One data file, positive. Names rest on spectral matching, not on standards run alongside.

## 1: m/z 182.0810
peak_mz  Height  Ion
72.9374  40
90.9479  24
95.0854  21
113.9637  357
121.1014  27
123.0803  21
131.9742  123
136.0757  874  C8H10NO+
137.0792  78
141.9586  72
159.9692  75
164.0707  999  C9H10NO2+
165.0742  121
Call: Likely formula C9H11NO3 ([M+H]+, ion C9H12NO3+). Retention time: 2.6 min.

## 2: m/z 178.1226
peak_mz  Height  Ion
58.0656  198  C3H8N+
59.0734  17
88.0216  10
91.0542  130  C7H7+
119.0491  489  C8H7O+
120.0524  48
133.1012  14
145.0284  11
178.1226  999  C11H16NO+ precursor
Call: The ion is C11H16NO+. Retention time: 2.6 min.
Structure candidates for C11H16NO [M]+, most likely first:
0.34 (3-formylphenyl)methyl-trimethylazanium, C[N+](C)(C)Cc1cccc(C=O)c1
0.27 (2-formylphenyl)methyl-trimethylazanium, C[N+](C)(C)Cc1ccccc1C=O
0.16 trimethyl(phenacyl)azanium, C[N+](C)(C)CC(=O)c1ccccc1
0.04 (4-formylphenyl)methyl-trimethylazanium, C[N+](C)(C)Cc1ccc(C=O)cc1
0.19 not listed

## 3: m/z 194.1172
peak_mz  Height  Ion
58.0656  162  C3H8N+
81.0699  49  C6H9+
93.0700  86  C7H9+
105.0698  60  C8H9+
107.0492  71  C7H7O+
119.0855  52  C9H11+
133.1012  167
135.0440  521  C8H7O2+
135.1167  72  C10H15+
145.0285  54
147.1171  74
150.0915  92  C9H12NO+
177.0547  104
194.1174  999  C11H16NO2+ precursor
Call: The ion is C11H16NO2+. Retention time: 2.7 min.
Structure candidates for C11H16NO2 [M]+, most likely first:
0.30 (4-carboxyphenyl)methyl-trimethylazanium, C[N+](C)(C)Cc1ccc(C(=O)O)cc1
0.70 not listed

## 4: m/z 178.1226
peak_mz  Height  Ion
58.0656  204  C3H8N+
59.0734  20
91.0542  124  C7H7+
119.0491  479  C8H7O+
120.0525  41
128.9508  10
145.0283  10
178.1226  999  C11H16NO+ precursor
Call: The ion is C11H16NO+. Retention time: 2.8 min.
Structure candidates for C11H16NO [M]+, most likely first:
0.34 (3-formylphenyl)methyl-trimethylazanium, C[N+](C)(C)Cc1cccc(C=O)c1
0.27 (2-formylphenyl)methyl-trimethylazanium, C[N+](C)(C)Cc1ccccc1C=O
0.16 trimethyl(phenacyl)azanium, C[N+](C)(C)CC(=O)c1ccccc1
0.04 (4-formylphenyl)methyl-trimethylazanium, C[N+](C)(C)Cc1ccc(C=O)cc1
0.19 not listed

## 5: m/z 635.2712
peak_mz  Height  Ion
70.0654  74  C4H8N+
72.0810  63  C4H10N+
84.0808  44  C5H10N+
86.0966  57  C5H12N+
122.0600  110  C7H8NO+
140.0706  390  C7H10NO2+
148.0756  366  C9H10NO+
206.1176  50  C12H16NO2+
287.1385  402  C16H19N2O3+
288.1424  63
305.1488  999  C16H21N2O4+
306.1521  183
450.2006  78  C25H28N3O5+
591.2820  49  C32H39N4O7+
Call: Likely formula C33H38N4O9 ([M+H]+, ion C33H39N4O9+). Retention time: 2.9 min.

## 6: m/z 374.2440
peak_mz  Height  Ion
110.0712  227  C5H8N3+
156.0768  895  C6H10N3O2+
157.0808  51
203.1430  35
219.1744  999  C15H23O+
220.1778  172
232.0943  47
Call: Likely formula C21H31N3O3 ([M+H]+, ion C21H32N3O3+). Retention time: 2.9 min.
Structure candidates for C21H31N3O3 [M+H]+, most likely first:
0.20 CC(C)(C)c1cc(CNC(Cc2cnc[nH]2)C(=O)O)cc(C(C)(C)C)c1O (in silico)
0.80 not listed

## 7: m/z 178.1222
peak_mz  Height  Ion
58.0656  211  C3H8N+
59.0733  17
91.0543  118  C7H7+
117.0335  27
119.0491  479  C8H7O+
120.0524  46
128.9505  12
133.1013  20
145.0284  82
146.0319  14
149.0596  13
178.1226  999  C11H16NO+ precursor
Call: The ion is C11H16NO+. Retention time: 3.0 min.
Structure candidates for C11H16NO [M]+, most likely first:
0.34 (3-formylphenyl)methyl-trimethylazanium, C[N+](C)(C)Cc1cccc(C=O)c1
0.27 (2-formylphenyl)methyl-trimethylazanium, C[N+](C)(C)Cc1ccccc1C=O
0.16 trimethyl(phenacyl)azanium, C[N+](C)(C)CC(=O)c1ccccc1
0.04 (4-formylphenyl)methyl-trimethylazanium, C[N+](C)(C)Cc1ccc(C=O)cc1
0.19 not listed

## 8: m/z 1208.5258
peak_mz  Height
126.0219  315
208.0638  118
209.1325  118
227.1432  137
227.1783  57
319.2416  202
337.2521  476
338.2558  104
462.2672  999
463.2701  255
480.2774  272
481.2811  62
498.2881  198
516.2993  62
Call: No confident match or formula. Retention time: 3.0 min.

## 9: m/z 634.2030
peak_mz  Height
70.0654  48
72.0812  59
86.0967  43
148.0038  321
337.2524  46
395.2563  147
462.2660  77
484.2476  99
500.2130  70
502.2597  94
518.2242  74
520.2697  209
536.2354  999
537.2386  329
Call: Unassigned. Retention time: 3.1 min.

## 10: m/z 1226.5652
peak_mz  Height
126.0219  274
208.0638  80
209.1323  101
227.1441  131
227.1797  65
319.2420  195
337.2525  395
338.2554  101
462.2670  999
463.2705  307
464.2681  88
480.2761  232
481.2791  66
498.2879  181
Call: Unassigned. Retention time: 3.2 min.

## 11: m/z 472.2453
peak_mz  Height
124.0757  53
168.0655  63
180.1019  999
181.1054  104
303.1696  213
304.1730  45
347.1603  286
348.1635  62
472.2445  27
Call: No confident match or formula. Retention time: 3.2 min.

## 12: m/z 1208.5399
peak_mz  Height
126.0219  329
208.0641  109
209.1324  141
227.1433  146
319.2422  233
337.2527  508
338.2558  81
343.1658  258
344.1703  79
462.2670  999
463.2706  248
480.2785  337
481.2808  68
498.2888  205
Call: Unassigned. Retention time: 3.2 min.

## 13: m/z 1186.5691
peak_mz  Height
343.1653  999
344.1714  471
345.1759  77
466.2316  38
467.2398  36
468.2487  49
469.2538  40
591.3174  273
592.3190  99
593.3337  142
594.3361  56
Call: No confident match or formula. Retention time: 3.2 min.

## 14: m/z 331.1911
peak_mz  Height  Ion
81.0700  90  C6H9+
95.0855  122  C7H11+
173.0961  89  C12H13O+
209.1323  118  C16H17+
211.1117  452  C15H15O+
212.1149  76
219.1381  98  C14H19O2+
249.1637  98  C19H21+
255.1583  89  C14H23O4+
267.1740  999  C19H23O+
268.1772  227
285.1843  373  C19H25O2+
286.1884  92
331.1908  145  C20H27O4+ precursor
Call: The ion is C20H27O4+. Retention time: 3.3 min.

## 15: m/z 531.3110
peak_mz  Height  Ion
126.0219  999  C2H8NO3S+
159.1165  62  C12H15+
208.0636  92  C7H14NO4S+
255.2108  76  C19H27+
317.2261  74
335.2367  320
336.2406  61
345.1448  107
353.2474  184
354.2507  64
460.2517  212  C26H38NO4S+
478.2620  337  C26H40NO5S+
479.2656  115
496.2727  252  C26H42NO6S+
Call: Ion formula probably C26H47N2O7S+. Retention time: 3.3 min.
Structure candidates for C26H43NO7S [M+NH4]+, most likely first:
0.14 CC(CCC(=O)NCCS(=O)(=O)O)C1CCC2C3C(=O)C(O)C4CC(O)CCC4(C)C3CCC12C (in silico)
0.86 not listed

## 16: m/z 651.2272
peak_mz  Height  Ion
70.0655  245  C4H8N+
72.0811  169  C4H10N+
84.0807  53  C5H10N+
86.0965  135  C5H12N+
95.0854  50  C7H11+
116.0704  62  C5H10NO2+
133.1014  64
148.0755  56  C9H10NO+
166.0860  125  C9H12NO2+
180.1014  114  C10H14NO2+
518.2252  47
536.2349  999
537.2409  323
554.2474  51
Call: Formula C25H39N4O14P ([M+H]+), rings plus double bonds: 9. No structure assigned. Retention time: 3.4 min.

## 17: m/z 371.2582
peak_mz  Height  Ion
81.0700  133  C6H9+
93.0699  112  C7H9+
95.0855  183  C7H11+
107.0855  111  C8H11+
121.1011  106
145.1012  135  C11H13+
157.1013  150  C12H13+
159.1169  156  C12H15+
197.1324  103  C15H17+
211.1481  145  C16H19+
335.2367  166  C24H31O+
353.2476  999  C24H33O2+
354.2507  297
371.2588  574  C24H35O3+ precursor
Call: The ion is C24H35O3+. Retention time: 3.4 min.

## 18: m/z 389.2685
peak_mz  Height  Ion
81.0701  155  C6H9+
93.0699  137  C7H9+
95.0855  302  C7H11+
121.1012  150
145.1012  183  C11H13+
157.1012  202  C12H13+
159.1169  175  C12H15+
197.1324  148  C15H17+
211.1480  196  C16H19+
335.2368  305  C24H31O+
353.2476  999  C24H33O2+
354.2505  301
371.2581  653  C24H35O3+
372.2617  202
Call: The ion is C24H37O4+. Likely class: Steroids and steroid derivatives. Retention time: 3.4 min.

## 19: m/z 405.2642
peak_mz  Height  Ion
81.0700  309  C6H9+
93.0699  262  C7H9+
95.0856  566  C7H11+
107.0856  279  C8H11+
109.1011  258  C8H13+
121.1013  265
159.1170  235  C12H15+
333.2216  350  C24H29O+
351.2322  874  C24H31O2+
352.2349  260
369.2425  999  C24H33O3+
370.2461  309
387.2536  665  C24H35O4+
388.2565  232
Call: The ion is C24H37O5+. Retention time: 3.4 min.

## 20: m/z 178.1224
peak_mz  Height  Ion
58.0656  207  C3H8N+
59.0734  18
91.0542  123  C7H7+
117.0334  11
119.0491  491  C8H7O+
120.0524  45
145.0282  37
178.1225  999  C11H16NO+ precursor
Call: The ion is C11H16NO+. Retention time: 3.5 min.
Structure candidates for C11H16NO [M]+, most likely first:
0.34 (3-formylphenyl)methyl-trimethylazanium, C[N+](C)(C)Cc1cccc(C=O)c1
0.27 (2-formylphenyl)methyl-trimethylazanium, C[N+](C)(C)Cc1ccccc1C=O
0.16 trimethyl(phenacyl)azanium, C[N+](C)(C)CC(=O)c1ccccc1
0.04 (4-formylphenyl)methyl-trimethylazanium, C[N+](C)(C)Cc1ccc(C=O)cc1
0.19 not listed

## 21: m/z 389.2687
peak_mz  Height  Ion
81.0701  206  C6H9+
95.0855  417  C7H11+
105.0698  137  C8H9+
107.0855  134  C8H11+
145.1010  171  C11H13+
147.1166  151  C11H15+
157.1012  183  C12H13+
211.1482  244  C16H19+
270.1965  176  C19H26O+•
335.2369  306  C24H31O+
353.2475  999  C24H33O2+
354.2507  283
371.2584  647  C24H35O3+
372.2594  183
Call: The ion is C24H37O4+. Retention time: 3.5 min.

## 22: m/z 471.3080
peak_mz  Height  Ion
81.0700  283  C6H9+
95.0855  327  C7H11+
105.0698  251  C8H9+
107.0855  293  C8H11+
119.0855  405  C9H11+
121.1011  241
133.1012  390
145.1011  372  C11H13+
147.1168  232  C11H15+
157.1012  286  C12H13+
159.1169  494  C12H15+
161.1325  999  C12H17+
171.1168  243  C13H15+
173.1325  392  C13H17+
Call: The ion is C29H43O5+. Retention time: 3.6 min.

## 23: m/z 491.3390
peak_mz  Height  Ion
81.0700  485  C6H9+
95.0855  624  C7H11+
107.0855  558  C8H11+
119.0855  657  C9H11+
121.1010  556
133.1010  639
145.1011  752  C11H13+
147.1165  521  C11H15+
159.1168  934  C12H15+
161.1325  764  C12H17+
173.1323  999  C13H17+
175.1480  847  C13H19+
187.1482  629  C14H19+
199.1482  454  C15H19+
Call: The ion is C29H47O6+. Retention time: 3.7 min.

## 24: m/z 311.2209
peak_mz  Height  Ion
67.0546  248  C5H7+
79.0545  159  C6H7+
81.0700  441  C6H9+
93.0699  248  C7H9+
95.0855  340  C7H11+
107.0855  218  C8H11+
109.1012  293  C8H13+
121.1011  295
133.1012  223
135.1168  161  C10H15+
159.1164  160  C12H15+
275.2001  674  C18H27O2+
293.2104  999  C18H29O3+
294.2144  202
Call: The ion is C18H31O4+. Retention time: 3.7 min.

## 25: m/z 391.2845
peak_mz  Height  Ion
81.0700  151  C6H9+
95.0855  143  C7H11+
107.0855  150  C8H11+
133.1011  113
135.1169  124  C10H15+
147.1169  133  C11H15+
149.0234  262  C8H5O3+
159.1169  160  C12H15+
213.1636  123  C16H21+
309.2567  139  C23H33+
337.2523  194  C24H33O+
355.2633  999  C24H35O2+
356.2665  285
373.2743  178  C24H37O3+
Call: [M+H-H2O]+, C24H40O5, CC(CCC(=O)O)C1CCC2C3C(O)CC4CC(O)CCC4(C)C3CC(O)C12C, cholic acid [level 2]. Retention time: 3.7 min.

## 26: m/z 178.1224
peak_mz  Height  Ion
58.0656  220  C3H8N+
59.0735  20
91.0543  122  C7H7+
92.0576  10
117.0335  38
119.0492  471  C8H7O+
120.0525  44
145.0284  100
146.0317  16
147.0438  10
149.0593  13
178.1226  999  C11H16NO+ precursor
Call: The ion is C11H16NO+. Retention time: 3.7 min.
Structure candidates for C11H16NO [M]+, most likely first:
0.34 (3-formylphenyl)methyl-trimethylazanium, C[N+](C)(C)Cc1cccc(C=O)c1
0.27 (2-formylphenyl)methyl-trimethylazanium, C[N+](C)(C)Cc1ccccc1C=O
0.16 trimethyl(phenacyl)azanium, C[N+](C)(C)CC(=O)c1ccccc1
0.04 (4-formylphenyl)methyl-trimethylazanium, C[N+](C)(C)Cc1ccc(C=O)cc1
0.19 not listed

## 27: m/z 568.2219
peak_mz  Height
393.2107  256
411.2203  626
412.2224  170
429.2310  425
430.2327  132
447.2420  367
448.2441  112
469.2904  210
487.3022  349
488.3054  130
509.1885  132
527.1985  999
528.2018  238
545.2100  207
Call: Unassigned. Retention time: 3.7 min.

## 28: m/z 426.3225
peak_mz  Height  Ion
81.0701  94  C6H9+
95.0855  78  C7H11+
107.0854  82  C8H11+
133.1011  70
145.1012  75  C11H13+
147.1169  87  C11H15+
159.1171  125  C12H15+
161.1327  67  C12H17+
213.1639  80  C16H21+
337.2534  72  C24H33O+
355.2633  999  C24H35O2+
356.2665  297
373.2739  358  C24H37O3+
374.2769  118
Call: C24H40O5, seen as [M+NH4]+. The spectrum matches cholic acid, C1CC2(C)C(CC1O)CC(O)C1C2CC(O)C2(C)C(C(C)CCC(=O)O)CCC12 (MSI level 2). Retention time: 3.7 min.

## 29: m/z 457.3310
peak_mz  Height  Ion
81.0700  490  C6H9+
95.0855  841  C7H11+
107.0854  549  C8H11+
119.0855  586  C9H11+
121.1011  473
133.1011  481
145.1011  532  C11H13+
147.1168  480  C11H15+
159.1169  631  C12H15+
173.1323  570  C13H17+
175.1480  999  C13H19+
187.1479  477  C14H19+
193.1586  581  C13H21O+
457.3303  743  C29H45O4+ precursor
Call: The ion is C29H45O4+. Retention time: 3.9 min.

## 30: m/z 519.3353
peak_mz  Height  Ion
81.0701  589  C6H9+
95.0855  672  C7H11+
107.0855  545  C8H11+
119.0856  637  C9H11+
121.1011  499
133.1012  519
145.1011  638  C11H13+
159.1169  718  C12H15+
161.1325  573  C12H17+
173.1325  795  C13H17+
185.1326  524  C14H17+
187.1479  517  C14H19+
385.2736  999  C25H37O3+
471.3108  600  C29H43O5+
Call: Likely formula C30H46O7 ([M+H]+, ion C30H47O7+). Retention time: 3.9 min.

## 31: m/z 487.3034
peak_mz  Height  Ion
95.0855  130  C7H11+
119.0856  148  C9H11+
133.1011  129
145.1011  136  C11H13+
149.0961  999  C10H13O+
159.1169  175  C12H15+
161.1325  256  C12H17+
173.1325  193  C13H17+
185.1325  200  C14H17+
187.1480  179  C14H19+
233.1535  163  C15H21O2+
423.2890  164  C28H39O3+
441.3000  238  C28H41O4+
469.2936  146  C29H41O5+
Call: The ion is C29H43O6+. Retention time: 3.9 min.

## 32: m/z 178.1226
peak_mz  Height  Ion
58.0656  204  C3H8N+
59.0734  18
91.0542  118  C7H7+
119.0491  457  C8H7O+
120.0524  42
145.0282  13
178.1225  999  C11H16NO+ precursor
Call: The ion is C11H16NO+. Retention time: 4.0 min.
Structure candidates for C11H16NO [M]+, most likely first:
0.34 (3-formylphenyl)methyl-trimethylazanium, C[N+](C)(C)Cc1cccc(C=O)c1
0.27 (2-formylphenyl)methyl-trimethylazanium, C[N+](C)(C)Cc1ccccc1C=O
0.16 trimethyl(phenacyl)azanium, C[N+](C)(C)CC(=O)c1ccccc1
0.04 (4-formylphenyl)methyl-trimethylazanium, C[N+](C)(C)Cc1ccc(C=O)cc1
0.19 not listed

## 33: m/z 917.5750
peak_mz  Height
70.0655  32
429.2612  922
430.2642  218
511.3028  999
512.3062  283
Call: Unassigned. Retention time: 4.0 min.

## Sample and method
Organism or sample type: Mus musculus
Mass spectrometer: Q Exactive
Study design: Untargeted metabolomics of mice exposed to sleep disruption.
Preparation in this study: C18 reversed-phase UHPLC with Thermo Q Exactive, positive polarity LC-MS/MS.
Sample metadata: method: C18 reversed-phase UHPLC, positive mode, Q Exactive; strain: C57BL/6N; treatment: sleep disruption (group not specified)
Project: ONR MouseStudy
